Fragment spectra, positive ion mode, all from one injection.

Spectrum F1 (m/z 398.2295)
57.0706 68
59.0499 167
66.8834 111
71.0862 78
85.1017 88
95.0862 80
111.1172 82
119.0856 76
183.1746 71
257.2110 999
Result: Lipid: LPE 12:0 (C17H36NO7P, [M+H]+). Elutes at 9.6 min.
Assigned peaks: 57.0706: C4H9+ | 59.0499: C3H7O+ | 71.0862: C5H11+ | 85.1017: C6H13+ | 95.0862: C7H11+ | 111.1172: C8H15+ | 119.0856: C9H11+ | 183.1746: C12H23O+ | 257.2110: C15H29O3+

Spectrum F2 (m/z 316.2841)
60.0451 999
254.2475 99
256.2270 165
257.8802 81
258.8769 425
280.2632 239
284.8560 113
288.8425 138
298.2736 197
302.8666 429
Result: C18H38NO3+; most likely C18H37NO3 as [M+H]+. No structure assigned. Confidence 0.95. Elutes at 9.7 min.
Assigned peaks: 60.0451: C2H6NO+ | 254.2475: C16H32NO+ | 256.2270: C15H30NO2+ | 280.2632: C18H34NO+ | 298.2736: C18H36NO2+

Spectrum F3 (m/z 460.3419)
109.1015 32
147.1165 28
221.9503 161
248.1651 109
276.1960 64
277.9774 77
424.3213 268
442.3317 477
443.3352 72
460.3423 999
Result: Ion formula C28H46NO4+; adduct and structure open. Confidence 0.97. Elutes at 9.7 min.
Assigned peaks: 109.1015: C8H13+ | 147.1165: C11H15+ | 248.1651: C15H22NO2+ | 276.1960: C17H26NO2+ | 424.3213: C28H42NO2+ | 442.3317: C28H44NO3+ | 460.3423: C28H46NO4+ (precursor)

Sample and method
Species: Bathymodiolus azoricus
Instrument: Q Exactive
Preparation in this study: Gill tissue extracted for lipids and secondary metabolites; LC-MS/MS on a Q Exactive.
Sample metadata: material: gill tissue
Project: Bathymodiolus comp
Accession: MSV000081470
